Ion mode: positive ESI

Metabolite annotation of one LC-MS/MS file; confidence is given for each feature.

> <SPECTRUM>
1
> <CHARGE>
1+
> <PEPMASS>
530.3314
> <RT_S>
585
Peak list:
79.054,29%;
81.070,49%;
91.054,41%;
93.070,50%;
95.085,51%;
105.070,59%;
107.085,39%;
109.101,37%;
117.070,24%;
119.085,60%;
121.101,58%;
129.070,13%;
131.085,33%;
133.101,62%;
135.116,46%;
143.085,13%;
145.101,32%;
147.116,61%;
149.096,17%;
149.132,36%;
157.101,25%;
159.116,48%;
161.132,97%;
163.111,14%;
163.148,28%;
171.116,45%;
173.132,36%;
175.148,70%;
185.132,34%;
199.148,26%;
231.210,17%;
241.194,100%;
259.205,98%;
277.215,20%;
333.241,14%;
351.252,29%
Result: C27H48NO9+; most likely C27H44O9 as [M+NH4]+. No structure assigned.
Fragment ions: m/z 351.252 C21H35O4+ | m/z 333.241 C21H33O3+ | m/z 277.215 C18H29O2+ | m/z 259.205 C18H27O+ | m/z 241.194 C18H25+ | m/z 231.210 C17H27+ | m/z 199.148 C15H19+ | m/z 185.132 C14H17+ | m/z 175.148 C13H19+ | m/z 173.132 C13H17+ | m/z 171.116 C13H15+ | m/z 163.148 C12H19+ | m/z 163.111 C11H15O+ | m/z 161.132 C12H17+ | m/z 157.101 C12H13+ | m/z 149.132 C11H17+ | m/z 149.096 C10H13O+ | m/z 147.116 C11H15+ | m/z 143.085 C11H11+ | m/z 135.116 C10H15+ | m/z 131.085 C10H11+ | m/z 129.070 C10H9+ | m/z 119.085 C9H11+ | m/z 117.070 C9H9+ | m/z 109.101 C8H13+ | m/z 107.085 C8H11+ | m/z 105.070 C8H9+ | m/z 95.085 C7H11+ | m/z 93.070 C7H9+ | m/z 91.054 C7H7+ | m/z 81.070 C6H9+ | m/z 79.054 C6H7+

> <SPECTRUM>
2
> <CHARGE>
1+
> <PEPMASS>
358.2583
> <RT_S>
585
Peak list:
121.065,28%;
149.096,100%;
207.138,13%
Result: Precursor ion composition C19H36NO5+; no structure assigned.
Fragment ions: m/z 149.096 C10H13O+ | m/z 121.065 C8H9O+

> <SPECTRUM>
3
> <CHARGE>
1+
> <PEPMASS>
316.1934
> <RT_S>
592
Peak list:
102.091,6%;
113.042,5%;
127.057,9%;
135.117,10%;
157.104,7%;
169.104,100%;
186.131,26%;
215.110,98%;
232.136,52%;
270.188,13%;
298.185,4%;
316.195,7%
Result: C16H30NO3S+; most likely C16H29NO3S as [M+H]+. No structure assigned.
Fragment ions: m/z 316.195 precursor | m/z 270.188 C15H28NOS+ | m/z 232.136 C11H22NO2S+ | m/z 215.110 C11H19O2S+ | m/z 186.131 C10H20NS+ | m/z 169.104 C10H17S+ | m/z 157.104 C9H17S+ | m/z 135.117 C10H15+ | m/z 127.057 C7H11S+ | m/z 113.042 C6H9S+ | m/z 102.091 C5H12NO+

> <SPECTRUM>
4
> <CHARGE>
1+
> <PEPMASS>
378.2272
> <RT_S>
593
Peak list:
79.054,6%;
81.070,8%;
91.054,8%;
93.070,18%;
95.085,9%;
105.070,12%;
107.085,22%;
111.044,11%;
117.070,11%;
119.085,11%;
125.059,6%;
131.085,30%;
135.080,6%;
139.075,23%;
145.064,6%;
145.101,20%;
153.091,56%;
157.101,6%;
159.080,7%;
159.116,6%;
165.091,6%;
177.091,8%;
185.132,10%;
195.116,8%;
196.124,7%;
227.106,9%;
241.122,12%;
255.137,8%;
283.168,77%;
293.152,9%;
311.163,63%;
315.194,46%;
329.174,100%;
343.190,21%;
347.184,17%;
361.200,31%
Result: C21H32NO5+; most likely C21H28O5 as [M+NH4]+. No structure assigned.
Fragment ions: m/z 361.200 C21H29O5+ | m/z 347.184 C20H27O5+ | m/z 343.190 C21H27O4+ | m/z 329.174 C20H25O4+ | m/z 315.194 C20H27O3+ | m/z 311.163 C20H23O3+ | m/z 293.152 C20H21O2+ | m/z 283.168 C19H23O2+ | m/z 195.116 C15H15+ | m/z 185.132 C14H17+ | m/z 177.091 C11H13O2+ | m/z 165.091 C10H13O2+ | m/z 159.080 C11H11O+ | m/z 157.101 C12H13+ | m/z 153.091 C9H13O2+ | m/z 145.064 C10H9O+ | m/z 139.075 C8H11O2+ | m/z 135.080 C9H11O+ | m/z 131.085 C10H11+ | m/z 125.059 C7H9O2+ | m/z 119.085 C9H11+ | m/z 117.070 C9H9+ | m/z 111.044 C6H7O2+ | m/z 107.085 C8H11+ | m/z 105.070 C8H9+ | m/z 95.085 C7H11+ | m/z 93.070 C7H9+ | m/z 91.054 C7H7+ | m/z 81.070 C6H9+ | m/z 79.054 C6H7+

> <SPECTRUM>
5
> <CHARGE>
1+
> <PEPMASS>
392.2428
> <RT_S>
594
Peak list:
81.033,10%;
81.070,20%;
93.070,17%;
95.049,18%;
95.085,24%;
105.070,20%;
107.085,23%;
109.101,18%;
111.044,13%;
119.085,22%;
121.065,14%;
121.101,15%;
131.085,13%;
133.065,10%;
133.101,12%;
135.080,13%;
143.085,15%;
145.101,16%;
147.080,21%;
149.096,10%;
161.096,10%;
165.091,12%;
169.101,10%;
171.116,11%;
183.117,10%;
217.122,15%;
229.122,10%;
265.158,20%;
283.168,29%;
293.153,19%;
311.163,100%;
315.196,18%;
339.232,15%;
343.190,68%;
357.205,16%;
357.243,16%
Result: C22H34NO5+; most likely C22H30O5 as [M+NH4]+. No structure assigned.
Fragment ions: m/z 357.205 C22H29O4+ | m/z 343.190 C21H27O4+ | m/z 315.196 C20H27O3+ | m/z 311.163 C20H23O3+ | m/z 293.153 C20H21O2+ | m/z 283.168 C19H23O2+ | m/z 265.158 C19H21O+ | m/z 229.122 C15H17O2+ | m/z 217.122 C14H17O2+ | m/z 183.117 C14H15+ | m/z 171.116 C13H15+ | m/z 169.101 C13H13+ | m/z 165.091 C10H13O2+ | m/z 161.096 C11H13O+ | m/z 149.096 C10H13O+ | m/z 147.080 C10H11O+ | m/z 143.085 C11H11+ | m/z 135.080 C9H11O+ | m/z 133.065 C9H9O+ | m/z 131.085 C10H11+ | m/z 121.065 C8H9O+ | m/z 119.085 C9H11+ | m/z 111.044 C6H7O2+ | m/z 109.101 C8H13+ | m/z 107.085 C8H11+ | m/z 105.070 C8H9+ | m/z 95.085 C7H11+ | m/z 95.049 C6H7O+ | m/z 93.070 C7H9+ | m/z 81.070 C6H9+ | m/z 81.033 C5H5O+

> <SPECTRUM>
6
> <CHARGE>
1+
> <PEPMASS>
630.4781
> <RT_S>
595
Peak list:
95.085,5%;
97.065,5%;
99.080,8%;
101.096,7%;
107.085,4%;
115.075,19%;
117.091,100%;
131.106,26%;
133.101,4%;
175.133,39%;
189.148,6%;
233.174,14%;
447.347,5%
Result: C31H68NO11+; most likely C31H64O11 as [M+NH4]+. No structure assigned.
Fragment ions: m/z 233.174 C12H25O4+ | m/z 189.148 C10H21O3+ | m/z 175.133 C9H19O3+ | m/z 131.106 C7H15O2+ | m/z 117.091 C6H13O2+ | m/z 115.075 C6H11O2+ | m/z 107.085 C8H11+ | m/z 101.096 C6H13O+ | m/z 99.080 C6H11O+ | m/z 97.065 C6H9O+ | m/z 95.085 C7H11+
Structure candidates for C31H64O11 [M+NH4]+, most likely first: COC(C)COC(C)COC(C)COC(C)COC(C)COC(C)COC(C)COC(C)COC(C)COC(C)CO: 34% | COCC(C)OCC(C)OCC(C)OCC(C)OCC(C)OCC(C)OCC(C)OCC(C)OCC(C)OCC(C)O (in silico): 7% | something else: 59%

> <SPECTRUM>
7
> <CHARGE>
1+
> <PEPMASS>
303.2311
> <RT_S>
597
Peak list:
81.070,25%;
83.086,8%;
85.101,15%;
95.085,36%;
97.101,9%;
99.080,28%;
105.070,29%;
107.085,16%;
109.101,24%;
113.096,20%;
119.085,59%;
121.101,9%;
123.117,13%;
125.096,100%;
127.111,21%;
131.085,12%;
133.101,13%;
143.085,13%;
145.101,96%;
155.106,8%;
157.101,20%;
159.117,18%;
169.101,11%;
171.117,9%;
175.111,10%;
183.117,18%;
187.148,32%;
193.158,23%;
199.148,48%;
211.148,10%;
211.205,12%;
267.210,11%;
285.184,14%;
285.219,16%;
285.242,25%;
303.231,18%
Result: Ion formula C20H31O2+; adduct and structure open.
Fragment ions: m/z 303.231 precursor | m/z 267.210 C20H27+ | m/z 211.205 C14H27O+ | m/z 199.148 C15H19+ | m/z 193.158 C13H21O+ | m/z 187.148 C14H19+ | m/z 175.111 C12H15O+ | m/z 171.117 C13H15+ | m/z 157.101 C12H13+ | m/z 155.106 C9H15O2+ | m/z 143.085 C11H11+ | m/z 131.085 C10H11+ | m/z 127.111 C8H15O+ | m/z 125.096 C8H13O+ | m/z 123.117 C9H15+ | m/z 119.085 C9H11+ | m/z 113.096 C7H13O+ | m/z 109.101 C8H13+ | m/z 107.085 C8H11+ | m/z 105.070 C8H9+ | m/z 99.080 C6H11O+ | m/z 97.101 C7H13+ | m/z 95.085 C7H11+ | m/z 85.101 C6H13+ | m/z 83.086 C6H11+ | m/z 81.070 C6H9+

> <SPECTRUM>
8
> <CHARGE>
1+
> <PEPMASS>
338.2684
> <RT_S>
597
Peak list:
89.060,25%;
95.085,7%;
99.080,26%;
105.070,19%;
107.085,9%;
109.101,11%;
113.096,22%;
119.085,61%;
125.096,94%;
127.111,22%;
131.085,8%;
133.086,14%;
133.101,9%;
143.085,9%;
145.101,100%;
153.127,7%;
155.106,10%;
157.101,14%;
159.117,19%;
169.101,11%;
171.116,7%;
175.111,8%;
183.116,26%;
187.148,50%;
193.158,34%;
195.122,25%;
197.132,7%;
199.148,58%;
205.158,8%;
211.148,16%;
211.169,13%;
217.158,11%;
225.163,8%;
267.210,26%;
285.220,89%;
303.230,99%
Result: C20H36NO3+; most likely C20H32O3 as [M+NH4]+. No structure assigned.
Fragment ions: m/z 303.230 C20H31O2+ | m/z 285.220 C20H29O+ | m/z 267.210 C20H27+ | m/z 225.163 C17H21+ | m/z 211.169 C13H23O2+ | m/z 205.158 C14H21O+ | m/z 193.158 C13H21O+ | m/z 183.116 C14H15+ | m/z 175.111 C12H15O+ | m/z 171.116 C13H15+ | m/z 169.101 C13H13+ | m/z 157.101 C12H13+ | m/z 155.106 C9H15O2+ | m/z 153.127 C10H17O+ | m/z 143.085 C11H11+ | m/z 131.085 C10H11+ | m/z 127.111 C8H15O+ | m/z 125.096 C8H13O+ | m/z 119.085 C9H11+ | m/z 113.096 C7H13O+ | m/z 109.101 C8H13+ | m/z 107.085 C8H11+ | m/z 105.070 C8H9+ | m/z 99.080 C6H11O+ | m/z 95.085 C7H11+

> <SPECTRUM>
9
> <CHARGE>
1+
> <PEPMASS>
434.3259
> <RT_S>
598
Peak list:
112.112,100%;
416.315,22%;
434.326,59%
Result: Ion formula C26H44NO4+; adduct and structure open.
Fragment ions: m/z 434.326 precursor | m/z 416.315 C26H42NO3+ | m/z 112.112 C7H14N+

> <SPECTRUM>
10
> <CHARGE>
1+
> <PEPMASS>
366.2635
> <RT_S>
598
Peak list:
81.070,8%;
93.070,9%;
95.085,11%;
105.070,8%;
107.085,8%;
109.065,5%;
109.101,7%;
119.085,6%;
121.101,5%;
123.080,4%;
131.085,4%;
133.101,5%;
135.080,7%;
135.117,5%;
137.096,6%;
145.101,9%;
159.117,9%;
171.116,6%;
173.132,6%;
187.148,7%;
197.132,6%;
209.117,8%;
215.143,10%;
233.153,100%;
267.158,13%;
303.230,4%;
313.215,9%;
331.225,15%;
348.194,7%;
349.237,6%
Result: C21H36NO4+; most likely C21H32O4 as [M+NH4]+. No structure assigned.
Fragment ions: m/z 349.237 C21H33O4+ | m/z 331.225 C21H31O3+ | m/z 313.215 C21H29O2+ | m/z 267.158 C15H23O4+ | m/z 233.153 C15H21O2+ | m/z 209.117 C12H17O3+ | m/z 197.132 C15H17+ | m/z 187.148 C14H19+ | m/z 173.132 C13H17+ | m/z 171.116 C13H15+ | m/z 137.096 C9H13O+ | m/z 135.117 C10H15+ | m/z 135.080 C9H11O+ | m/z 131.085 C10H11+ | m/z 123.080 C8H11O+ | m/z 119.085 C9H11+ | m/z 109.101 C8H13+ | m/z 109.065 C7H9O+ | m/z 107.085 C8H11+ | m/z 105.070 C8H9+ | m/z 95.085 C7H11+ | m/z 93.070 C7H9+ | m/z 81.070 C6H9+

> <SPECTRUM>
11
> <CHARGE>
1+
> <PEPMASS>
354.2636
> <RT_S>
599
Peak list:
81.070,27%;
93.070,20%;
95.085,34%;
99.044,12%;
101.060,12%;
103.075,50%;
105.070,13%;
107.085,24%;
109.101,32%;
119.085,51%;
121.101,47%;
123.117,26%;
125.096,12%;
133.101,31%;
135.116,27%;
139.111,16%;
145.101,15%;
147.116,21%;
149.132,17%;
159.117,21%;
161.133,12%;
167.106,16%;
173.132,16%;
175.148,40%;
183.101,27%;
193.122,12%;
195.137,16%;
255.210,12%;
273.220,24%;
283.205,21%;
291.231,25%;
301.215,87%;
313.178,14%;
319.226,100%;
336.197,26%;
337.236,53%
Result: C20H36NO4+; most likely C20H32O4 as [M+NH4]+. No structure assigned.
Fragment ions: m/z 337.236 C20H33O4+ | m/z 319.226 C20H31O3+ | m/z 301.215 C20H29O2+ | m/z 291.231 C19H31O2+ | m/z 283.205 C20H27O+ | m/z 273.220 C19H29O+ | m/z 255.210 C19H27+ | m/z 195.137 C12H19O2+ | m/z 193.122 C12H17O2+ | m/z 183.101 C10H15O3+ | m/z 175.148 C13H19+ | m/z 173.132 C13H17+ | m/z 167.106 C10H15O2+ | m/z 161.133 C12H17+ | m/z 149.132 C11H17+ | m/z 147.116 C11H15+ | m/z 139.111 C9H15O+ | m/z 135.116 C10H15+ | m/z 125.096 C8H13O+ | m/z 123.117 C9H15+ | m/z 119.085 C9H11+ | m/z 109.101 C8H13+ | m/z 107.085 C8H11+ | m/z 105.070 C8H9+ | m/z 103.075 C5H11O2+ | m/z 101.060 C5H9O2+ | m/z 99.044 C5H7O2+ | m/z 95.085 C7H11+ | m/z 93.070 C7H9+ | m/z 81.070 C6H9+

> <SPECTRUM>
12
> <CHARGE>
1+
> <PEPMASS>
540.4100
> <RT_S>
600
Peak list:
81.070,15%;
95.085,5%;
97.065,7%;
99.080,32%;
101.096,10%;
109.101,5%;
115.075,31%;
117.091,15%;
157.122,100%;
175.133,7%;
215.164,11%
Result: C27H58NO9+; most likely C27H54O9 as [M+NH4]+. No structure assigned.
Fragment ions: m/z 215.164 C12H23O3+ | m/z 175.133 C9H19O3+ | m/z 157.122 C9H17O2+ | m/z 117.091 C6H13O2+ | m/z 115.075 C6H11O2+ | m/z 109.101 C8H13+ | m/z 101.096 C6H13O+ | m/z 99.080 C6H11O+ | m/z 97.065 C6H9O+ | m/z 95.085 C7H11+ | m/z 81.070 C6H9+
Structure candidates for C27H54O9 [M+NH4]+, most likely first: C=CCOCC(C)OCC(C)OCC(C)OCC(C)OCC(C)OCC(C)OCC(C)OCC(C)O (in silico): 20% | something else: 80%

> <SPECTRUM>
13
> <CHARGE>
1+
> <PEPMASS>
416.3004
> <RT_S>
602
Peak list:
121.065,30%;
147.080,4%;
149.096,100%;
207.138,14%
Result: Best ion formula, uncertain: C22H42NO6+.
Fragment ions: m/z 207.138 C13H19O2+ | m/z 149.096 C10H13O+ | m/z 147.080 C10H11O+ | m/z 121.065 C8H9O+

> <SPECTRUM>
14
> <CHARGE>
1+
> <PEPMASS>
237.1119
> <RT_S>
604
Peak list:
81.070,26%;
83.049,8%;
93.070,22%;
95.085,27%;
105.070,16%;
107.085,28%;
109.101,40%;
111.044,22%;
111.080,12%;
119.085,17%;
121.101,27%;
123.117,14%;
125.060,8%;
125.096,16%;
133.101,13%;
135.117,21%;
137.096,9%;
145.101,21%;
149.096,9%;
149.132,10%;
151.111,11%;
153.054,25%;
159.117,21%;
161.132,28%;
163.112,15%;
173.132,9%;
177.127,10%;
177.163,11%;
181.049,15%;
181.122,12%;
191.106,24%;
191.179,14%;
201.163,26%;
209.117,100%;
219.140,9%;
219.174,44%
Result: Ion formula C13H17O4+; adduct and structure open.
Fragment ions: m/z 209.117 C12H17O3+ | m/z 191.106 C12H15O2+ | m/z 181.122 C11H17O2+ | m/z 181.049 C9H9O4+ | m/z 163.112 C11H15O+ | m/z 153.054 C8H9O3+ | m/z 151.111 C10H15O+ | m/z 149.132 C11H17+ | m/z 149.096 C10H13O+ | m/z 137.096 C9H13O+ | m/z 135.117 C10H15+ | m/z 125.096 C8H13O+ | m/z 125.060 C7H9O2+ | m/z 123.117 C9H15+ | m/z 119.085 C9H11+ | m/z 111.080 C7H11O+ | m/z 111.044 C6H7O2+ | m/z 109.101 C8H13+ | m/z 107.085 C8H11+ | m/z 105.070 C8H9+ | m/z 95.085 C7H11+ | m/z 93.070 C7H9+ | m/z 83.049 C5H7O+ | m/z 81.070 C6H9+

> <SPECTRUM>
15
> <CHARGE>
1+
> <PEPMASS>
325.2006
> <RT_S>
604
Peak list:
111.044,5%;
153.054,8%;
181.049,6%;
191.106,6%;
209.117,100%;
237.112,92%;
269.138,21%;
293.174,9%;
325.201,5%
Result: Best ion formula, uncertain: C18H29O5+.
Fragment ions: m/z 325.201 precursor | m/z 293.174 C17H25O4+ | m/z 269.138 C14H21O5+ | m/z 237.112 C13H17O4+ | m/z 209.117 C12H17O3+ | m/z 191.106 C12H15O2+ | m/z 181.049 C9H9O4+ | m/z 153.054 C8H9O3+ | m/z 111.044 C6H7O2+

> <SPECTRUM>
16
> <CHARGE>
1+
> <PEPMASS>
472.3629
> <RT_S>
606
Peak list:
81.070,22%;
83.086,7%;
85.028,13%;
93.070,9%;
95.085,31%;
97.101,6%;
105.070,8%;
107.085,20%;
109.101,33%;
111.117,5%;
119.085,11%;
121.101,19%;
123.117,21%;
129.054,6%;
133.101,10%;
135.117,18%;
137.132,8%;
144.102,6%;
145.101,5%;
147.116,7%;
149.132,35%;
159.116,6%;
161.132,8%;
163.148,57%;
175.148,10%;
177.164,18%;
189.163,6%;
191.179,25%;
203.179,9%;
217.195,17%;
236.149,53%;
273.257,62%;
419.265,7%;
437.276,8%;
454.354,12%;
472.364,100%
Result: Lipid: LDGTS 16:1 (C26H49NO6, [M+H]+).
Fragment ions: m/z 472.364 precursor | m/z 236.149 C10H22NO5+ | m/z 217.195 C16H25+ | m/z 203.179 C15H23+ | m/z 191.179 C14H23+ | m/z 189.163 C14H21+ | m/z 177.164 C13H21+ | m/z 175.148 C13H19+ | m/z 163.148 C12H19+ | m/z 161.132 C12H17+ | m/z 149.132 C11H17+ | m/z 147.116 C11H15+ | m/z 144.102 C7H14NO2+ | m/z 137.132 C10H17+ | m/z 135.117 C10H15+ | m/z 129.054 C6H9O3+ | m/z 123.117 C9H15+ | m/z 119.085 C9H11+ | m/z 111.117 C8H15+ | m/z 109.101 C8H13+ | m/z 107.085 C8H11+ | m/z 105.070 C8H9+ | m/z 97.101 C7H13+ | m/z 95.085 C7H11+ | m/z 93.070 C7H9+ | m/z 85.028 C4H5O2+ | m/z 83.086 C6H11+ | m/z 81.070 C6H9+

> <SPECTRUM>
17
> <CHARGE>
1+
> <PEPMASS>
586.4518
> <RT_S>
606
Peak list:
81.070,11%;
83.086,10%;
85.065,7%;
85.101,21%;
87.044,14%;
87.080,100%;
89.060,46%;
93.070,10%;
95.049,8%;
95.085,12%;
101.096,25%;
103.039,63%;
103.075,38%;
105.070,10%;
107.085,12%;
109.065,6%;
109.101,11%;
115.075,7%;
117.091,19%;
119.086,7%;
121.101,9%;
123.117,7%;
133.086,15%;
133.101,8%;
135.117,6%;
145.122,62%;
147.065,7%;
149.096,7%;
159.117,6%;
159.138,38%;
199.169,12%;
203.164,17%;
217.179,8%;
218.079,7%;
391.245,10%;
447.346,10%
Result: C29H64NO10+; most likely C29H60O10 as [M+NH4]+. No structure assigned.
Fragment ions: m/z 217.179 C12H25O3+ | m/z 203.164 C11H23O3+ | m/z 199.169 C12H23O2+ | m/z 159.138 C9H19O2+ | m/z 149.096 C10H13O+ | m/z 147.065 C6H11O4+ | m/z 145.122 C8H17O2+ | m/z 135.117 C10H15+ | m/z 123.117 C9H15+ | m/z 119.086 C9H11+ | m/z 117.091 C6H13O2+ | m/z 115.075 C6H11O2+ | m/z 109.101 C8H13+ | m/z 109.065 C7H9O+ | m/z 107.085 C8H11+ | m/z 105.070 C8H9+ | m/z 103.075 C5H11O2+ | m/z 103.039 C4H7O3+ | m/z 101.096 C6H13O+ | m/z 95.085 C7H11+ | m/z 95.049 C6H7O+ | m/z 93.070 C7H9+ | m/z 89.060 C4H9O2+ | m/z 87.080 C5H11O+ | m/z 87.044 C4H7O2+ | m/z 85.101 C6H13+ | m/z 85.065 C5H9O+ | m/z 83.086 C6H11+ | m/z 81.070 C6H9+

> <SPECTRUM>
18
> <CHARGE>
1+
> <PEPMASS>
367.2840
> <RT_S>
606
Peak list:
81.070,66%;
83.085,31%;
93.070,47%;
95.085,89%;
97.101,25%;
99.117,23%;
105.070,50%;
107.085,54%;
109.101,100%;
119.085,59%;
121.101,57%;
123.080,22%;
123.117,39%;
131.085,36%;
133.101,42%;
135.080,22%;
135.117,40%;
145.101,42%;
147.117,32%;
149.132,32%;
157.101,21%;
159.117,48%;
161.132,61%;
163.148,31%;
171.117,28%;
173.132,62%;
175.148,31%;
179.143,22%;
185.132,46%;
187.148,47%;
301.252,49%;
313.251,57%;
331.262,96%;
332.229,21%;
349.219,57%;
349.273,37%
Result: C22H39O4+; most likely C22H38O4 as [M+H]+. No structure assigned.
Fragment ions: m/z 349.273 C22H37O3+ | m/z 331.262 C22H35O2+ | m/z 301.252 C21H33O+ | m/z 187.148 C14H19+ | m/z 185.132 C14H17+ | m/z 179.143 C12H19O+ | m/z 175.148 C13H19+ | m/z 173.132 C13H17+ | m/z 171.117 C13H15+ | m/z 163.148 C12H19+ | m/z 161.132 C12H17+ | m/z 157.101 C12H13+ | m/z 149.132 C11H17+ | m/z 147.117 C11H15+ | m/z 135.117 C10H15+ | m/z 135.080 C9H11O+ | m/z 131.085 C10H11+ | m/z 123.117 C9H15+ | m/z 123.080 C8H11O+ | m/z 119.085 C9H11+ | m/z 109.101 C8H13+ | m/z 107.085 C8H11+ | m/z 105.070 C8H9+ | m/z 99.117 C7H15+ | m/z 97.101 C7H13+ | m/z 95.085 C7H11+ | m/z 93.070 C7H9+ | m/z 83.085 C6H11+ | m/z 81.070 C6H9+
